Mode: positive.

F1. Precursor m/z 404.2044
strong (>30%): 105.0703 [C8H9+] 387.1804 [C22H27O6+ (loss of NH3)] 404.2080 [C22H30NO6+ (precursor)]
medium (5-30%): 121.0650 [C8H9O+] 147.0651 [C6H11O4+] 267.1233 [C14H19O5+ (loss of C8H11NO)]
weak (<5%): 129.0540 [C6H9O3+] 369.1719
Annotation: Likely formula C22H26O6 ([M+NH4]+, ion C22H30NO6+). It comes off at 30 s.
Structure candidates for C22H26O6 [M+NH4]+, most likely first: Cc1ccc(C2OC3COC(c4ccc(C)cc4)OC3C(C(O)CO)O2)cc1: 0.47 | Cc1cccc(C2OC3COC(c4cccc(C)c4)OC3C(C(O)CO)O2)c1: 0.06 | Cc1ccccc1C1OC2COC(c3ccccc3C)OC2C(C(O)CO)O1: 0.05 | Cc1ccc(C2OCC(C3OC(c4ccc(C)cc4)OC3C(O)CO)O2)cc1: 0.04 | not listed: 0.38

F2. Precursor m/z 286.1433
strong (>30%): 201.0541 [C12H9O3+ from *C(=O)C=CC=Cc1ccc2c(c1)OCO2] 286.1433 [C17H20NO3+ (precursor)]
medium (5-30%): 115.0542 [C9H7+ (loss of C8H13NO3)] 135.0432 [C8H7O2+ (loss of C9H13NO)] 143.0486 [C10H7O+ (loss of C7H13NO2)] 171.0434 [C11H7O2+ (loss of C6H13NO)]
weak (<5%): 173.0588 [C11H9O2+ from *C=CC=Cc1ccc2c(c1)OCO2]
Annotation: [M+H]+ of Piperine (C17H19NO3); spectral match. O=C(C=CC=Cc1ccc2c(c1)OCO2)N1CCCCC1. It comes off at 37 s.

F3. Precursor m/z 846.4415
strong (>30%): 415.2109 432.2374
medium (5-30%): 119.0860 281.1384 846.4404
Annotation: Unknown. It comes off at 46 s.

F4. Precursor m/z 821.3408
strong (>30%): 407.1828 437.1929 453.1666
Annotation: Unassigned. It comes off at 53 s.

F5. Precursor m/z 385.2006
strong (>30%): 133.0649 [C9H9O+] 251.1281 [C14H19O4+ (loss of C9H10O)]
medium (5-30%): 385.2036 [C23H29O5+ (precursor)]
Annotation: The ion is C23H29O5+. It comes off at 57 s.

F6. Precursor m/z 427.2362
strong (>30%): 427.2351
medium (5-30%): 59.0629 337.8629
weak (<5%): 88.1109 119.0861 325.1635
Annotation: Unassigned. It comes off at 71 s.

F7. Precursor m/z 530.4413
strong (>30%): 88.1123 263.2381 [C18H31O+] 281.2473 [C18H33O2+] 299.2493 317.2663 495.4037 [C30H55O5+ (loss of H2O + NH3)] 513.4161 [C30H57O6+ (loss of NH3)]
medium (5-30%): 184.0737 [C9H12O4+•] 221.2195 245.2201 415.2012 441.3710 [C30H49O2+ (loss of H11NO4)] 459.3750 477.3896
Annotation: The ion is C30H60NO6+. It comes off at 74 s.

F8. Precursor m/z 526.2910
strong (>30%): 385.2742 [C25H37O3+ (loss of C2H8NO4P)] 526.2925 [C27H45NO7P+ (precursor)]
medium (5-30%): 227.2003 [C14H27O2+] 508.2852
weak (<5%): 354.2813 509.3731
Annotation: [M+H]+ of LPE 22:6, C27H44NO7P (rule-based lipid annotation). It comes off at 75 s.

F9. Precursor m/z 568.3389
strong (>30%): 568.3378 [C30H51NO7P+ (precursor)]
medium (5-30%): 184.0734 [C5H15NO4P+] 550.3272 [C30H49NO6P+ (loss of H2O)]
weak (<5%): 104.1075 [C5H14NO+] 124.9997 [C2H6O4P+] 509.2529 566.5284
Annotation: lysophosphatidylcholine; LPC 22:6; C30H50NO7P; [M+H]+. It comes off at 81 s.

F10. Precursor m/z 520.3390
strong (>30%): 184.0725 [C5H15NO4P+] 502.3286 [C26H49NO6P+ (loss of H2O)] 520.3383 [C26H51NO7P+ (precursor)]
medium (5-30%): 104.1071 [C5H14NO+] 124.9996 [C2H6O4P+] 337.2736 [C21H37O3+ (loss of C5H14NO4P)] 518.6876
weak (<5%): 86.0973 [C5H12N+] 166.0621 [C5H13NO3P+] 258.1100 [C8H21NO6P+] 443.2555 [C23H40O6P+ (loss of C3H11NO)]
Annotation: [M+H]+ of LPC 18:2, C26H50NO7P (rule-based lipid annotation). It comes off at 82 s.

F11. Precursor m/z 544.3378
strong (>30%): 184.0734 [C5H15NO4P+] 544.3387 [C28H51NO7P+ (precursor)]
medium (5-30%): 104.1080 526.3296 [C28H49NO6P+ (loss of H2O)]
weak (<5%): 86.0980 125.0000 [C2H6O4P+] 258.1102 [C8H21NO6P+] 485.2526 542.6066
Annotation: Lipid: LPC 20:4 (C28H50NO7P, [M+H]+). It comes off at 85 s.

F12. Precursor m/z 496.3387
strong (>30%): 184.0730 [C5H15NO4P+] 496.3395 [C24H51NO7P+ (precursor)]
medium (5-30%): 124.9998 [C2H6O4P+] 478.3301 [C24H49NO6P+ (loss of H2O)]
Annotation: The ion is C24H51NO7P+. Class: Glycerophospholipids. It comes off at 88 s.

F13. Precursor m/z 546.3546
strong (>30%): 546.3544 [C28H53NO7P+ (precursor)]
medium (5-30%): 184.0732 [C5H15NO4P+] 528.3434 [C28H51NO6P+ (loss of H2O)]
weak (<5%): 104.1072 [C5H14NO+] 124.9995 [C2H6O4P+]
Annotation: Fragments are those of a lysophosphatidylcholine. Mass fits LPC 20:3, C28H52NO7P, as [M+H]+. It comes off at 93 s.

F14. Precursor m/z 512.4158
strong (>30%): 327.2013 [C14H31O8+ (loss of C12H27N)] 512.4148 [C26H58NO8+ (precursor)]
medium (5-30%): 89.0604 [C4H9O2+] 133.0852 [C6H13O3+] 177.1114 [C8H17O4+] 495.3931
weak (<5%): 283.1743 [C12H27O7+]
Annotation: Likely formula C26H54O8 ([M+NH4]+, ion C26H58NO8+). It comes off at 98 s.
Structure candidates for C26H54O8 [M+NH4]+, most likely first: Dodecylheptaglycol, CCCCCCCCCCCCOCCOCCOCCOCCOCCOCCOCCO: 0.18 | CCCCCCCCCCC(C)OCCOCCOCCOCCOCCOCCOCCO (in silico): 0.07 | CCCCCCCC(CCCC)OCCOCCOCCOCCOCCOCCOCCO: 0.06 | not listed: 0.69

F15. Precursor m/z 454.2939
strong (>30%): 313.2722 [C19H37O3+ (loss of C2H8NO4P)] 454.2920 [C21H45NO7P+ (precursor)]
medium (5-30%): 282.2811 436.2823 [C21H43NO6P+ (loss of H2O)]
Annotation: Lipid: LPE 16:0 (C21H44NO7P, [M+H]+). It comes off at 100 s.

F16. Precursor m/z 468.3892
strong (>30%): 283.1756 [C12H27O7+ (loss of C12H27N)] 468.3894 [C24H54NO7+ (precursor)]
medium (5-30%): 89.0609 133.0865 177.1140 451.3620 [C24H51O7+ (loss of NH3)]
Annotation: Likely formula C24H50O7 ([M+NH4]+, ion C24H54NO7+). It comes off at 100 s.
Structure candidates for C24H50O7 [M+NH4]+, most likely first: Hexaethylene glycol monododecyl ether, CCCCCCCCCCCCOCCOCCOCCOCCOCCOCCO: 0.45 | CCCCCCCCCCC(C)OCCOCCOCCOCCOCCOCCO (in silico): 0.04 | CCCCCCCC(CCCC)OCCOCCOCCOCCOCCOCCO: 0.03 | not listed: 0.48

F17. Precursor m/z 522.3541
strong (>30%): 184.0732 [C5H15NO4P+] 504.3452 [C26H51NO6P+ (loss of H2O)] 522.3550 [C26H53NO7P+ (precursor)]
medium (5-30%): 104.1076 [C5H14NO+] 125.0002 [C2H6O4P+] 339.2899 [C21H39O3+ (loss of C5H14NO4P)]
weak (<5%): 86.0977 166.0628 [C5H13NO3P+] 258.1105 [C8H21NO6P+] 445.2711 [C23H42O6P+ (loss of C3H11NO)] 520.6956
Annotation: lysophosphatidylcholine; LPC 18:1; C26H52NO7P; [M+H]+. It comes off at 110 s.

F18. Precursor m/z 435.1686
strong (>30%): 229.0019 [C5H11O6P2+] 435.1686 [C19H33O7P2+ (precursor)]
medium (5-30%): 147.0199 [C5H8O3P+] 165.0299 183.0412 379.1115
weak (<5%): 83.0505 117.0102 159.0228 417.1498 417.3387
Annotation: Likely formula C19H32O7P2 ([M+H]+, ion C19H33O7P2+). Class: Benzene and substituted derivatives. It comes off at 121 s.
Structure candidates for C19H32O7P2 [M+H]+, most likely first: CC(C)(C)c1ccc(OP2OCC(CO)(COP(O)O)CO2)c(C(C)(C)C)c1 (in silico): 0.20 | not listed: 0.80

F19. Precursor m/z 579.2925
strong (>30%): 301.1398 [C16H22NaO4+] 579.2956 [C32H44NaO8+ (precursor)]
Annotation: The ion is C32H44NaO8+. It comes off at 122 s.

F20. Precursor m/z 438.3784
strong (>30%): 239.1489 [C10H23O6+ (loss of C13H29N)] 421.3530 [C23H49O6+ (loss of NH3)] 438.3785 [C23H52NO6+ (precursor)]
medium (5-30%): 89.0605 133.0860 177.1126 266.2852 420.2842
weak (<5%): 284.2941
Annotation: Likely formula C23H48O6 ([M+NH4]+, ion C23H52NO6+). It comes off at 125 s.
Structure candidates for C23H48O6 [M+NH4]+, most likely first: 2-[2-[2-[2-(2-tridecoxyethoxy)ethoxy]ethoxy]ethoxy]ethanol, CCCCCCCCCCCCCOCCOCCOCCOCCOCCO: 0.20 | CCCCCCCCCCCC(C)OCCOCCOCCOCCOCCO (in silico): 0.08 | CC(C)CC(C)CCCC(C)CCOCCOCCOCCOCCOCCO: 0.03 | not listed: 0.69

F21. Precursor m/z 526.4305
strong (>30%): 327.2014 [C14H31O8+ (loss of C13H29N)] 526.4310 [C27H60NO8+ (precursor)]
medium (5-30%): 89.0607 133.0862 177.1123 453.1205 509.1849 509.4034 [C27H57O8+ (loss of NH3)]
Annotation: Likely formula C27H56O8 ([M+NH4]+, ion C27H60NO8+). It comes off at 126 s.

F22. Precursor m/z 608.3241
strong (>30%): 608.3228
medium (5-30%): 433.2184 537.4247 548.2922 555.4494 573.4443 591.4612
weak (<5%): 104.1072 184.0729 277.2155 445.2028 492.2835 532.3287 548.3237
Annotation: No annotation. It comes off at 129 s.

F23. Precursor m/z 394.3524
strong (>30%): 195.1220 [C8H19O5+ (loss of C13H29N)] 377.3259 [C21H45O5+ (loss of NH3)] 394.3520 [C21H48NO5+ (precursor)]
medium (5-30%): 89.0603 133.0852 177.1116
weak (<5%): 151.0962 [C6H15O4+]
Annotation: Likely formula C21H44O5 ([M+NH4]+, ion C21H48NO5+). Class: Organooxygen compounds. It comes off at 130 s.
Structure candidates for C21H44O5 [M+NH4]+, most likely first: 2-[2-[2-(2-tridecoxyethoxy)ethoxy]ethoxy]ethanol, CCCCCCCCCCCCCOCCOCCOCCOCCO: 0.26 | 2-[2-[2-[2-(11-methyldodecoxy)ethoxy]ethoxy]ethoxy]ethanol, CC(C)CCCCCCCCCCOCCOCCOCCOCCO: 0.03 | not listed: 0.71

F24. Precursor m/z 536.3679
strong (>30%): 536.3693 [C27H55NO7P+ (precursor)]
medium (5-30%): 184.0740 [C5H15NO4P+] 439.1617 501.3912 518.3596 [C27H53NO6P+ (loss of H2O)] 519.4045
weak (<5%): 104.1067 [C5H14NO+] 279.2306 [C18H31O2+] 347.2954 369.2833 435.1445 465.3695 [C25H54O5P+ (loss of C2HNO2)] 483.3934 495.2172
Annotation: lysophosphatidylcholine; LPC 19:1; C27H54NO7P; [M+H]+. Double-bond position and branching are not determined. It comes off at 131 s.

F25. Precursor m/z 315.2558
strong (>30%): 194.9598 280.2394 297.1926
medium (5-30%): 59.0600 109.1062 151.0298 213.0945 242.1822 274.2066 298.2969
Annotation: No annotation. It comes off at 137 s.

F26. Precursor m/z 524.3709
strong (>30%): 184.0730 [C5H15NO4P+] 524.3701 [C26H55NO7P+ (precursor)]
medium (5-30%): 125.0000 [C2H6O4P+] 506.3611 [C26H53NO6P+ (loss of H2O)]
Annotation: The ion is C26H55NO7P+. Class: Glycerophospholipids. It comes off at 138 s.

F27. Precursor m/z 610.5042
strong (>30%): 279.2325 [C18H31O2+] 557.4609 575.4665 [C36H63O5+ (loss of H2O + NH3)] 593.4761 [C36H65O6+ (loss of NH3)] 610.5026 [C36H68NO6+ (precursor)]
medium (5-30%): 277.2129 295.2195 315.2514 [C18H35O4+] 403.3562 [C27H47O2+] 539.4587
weak (<5%): 313.2396 391.3560 [C26H47O2+] 401.3365 421.3879
Annotation: Likely formula C36H64O6 ([M+NH4]+, ion C36H68NO6+). It comes off at 141 s.

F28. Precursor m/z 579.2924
strong (>30%): 301.1402 [C16H22NaO4+]
medium (5-30%): 524.3688 561.4893 579.2925 [C32H44NaO8+ (precursor)]
Annotation: The ion is C32H44NaO8+. It comes off at 144 s.

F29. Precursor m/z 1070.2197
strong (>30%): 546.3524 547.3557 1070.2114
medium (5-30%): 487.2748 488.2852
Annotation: Unknown. It comes off at 150 s.

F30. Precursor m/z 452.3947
strong (>30%): 239.1490 [C10H23O6+] 435.3687 [C24H51O6+ (loss of NH3)] 452.3946 [C24H54NO6+ (precursor)]
medium (5-30%): 89.0606 133.0861
weak (<5%): 177.1120
Annotation: Likely formula C24H50O6 ([M+NH4]+, ion C24H54NO6+). It comes off at 153 s.
Structure candidates for C24H50O6 [M+NH4]+, most likely first: CCCCCCCCCCCCCCOCCOCCOCCOCCOCCO: 0.43 | CCCCCCCCCCCCC(C)OCCOCCOCCOCCOCCO (in silico): 0.05 | not listed: 0.52

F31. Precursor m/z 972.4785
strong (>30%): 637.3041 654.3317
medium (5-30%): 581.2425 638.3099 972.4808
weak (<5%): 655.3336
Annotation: Not annotated. It comes off at 162 s.

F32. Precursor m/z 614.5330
strong (>30%): 281.2479 [C18H33O2+] 317.2688 [C18H37O4+] 579.4969 [C36H67O5+ (loss of H2O + NH3)] 597.5086 [C36H69O6+ (loss of NH3)] 614.5339 [C36H72NO6+ (precursor)]
medium (5-30%): 245.2262 [C18H29+] 263.2365 [C18H31O+] 299.2568 [C18H35O3+] 561.4894 [C36H65O4+ (loss of 2 H2O + NH3)]
Annotation: Likely formula C36H68O6 ([M+NH4]+, ion C36H72NO6+). It comes off at 176 s.

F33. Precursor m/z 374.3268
strong (>30%): 265.2517 [C18H33O+ (loss of C3H11NO3)] 339.2890 [C21H39O3+ (loss of H2O + NH3)] 357.3004 [C21H41O4+ (loss of NH3)] 374.3227 [C21H44NO4+ (precursor)]
medium (5-30%): 121.1006 [C9H13+] 135.1170 [C10H15+] 149.1308 247.2432 283.2617 [C18H35O2+ (loss of C3H9NO2)]
Annotation: [M+NH4]+ of MG 18:1, C21H40O4. It comes off at 178 s.

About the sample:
Run details: run type: standard; method: QTOF positive mode; material: pooled human plasma standard
Data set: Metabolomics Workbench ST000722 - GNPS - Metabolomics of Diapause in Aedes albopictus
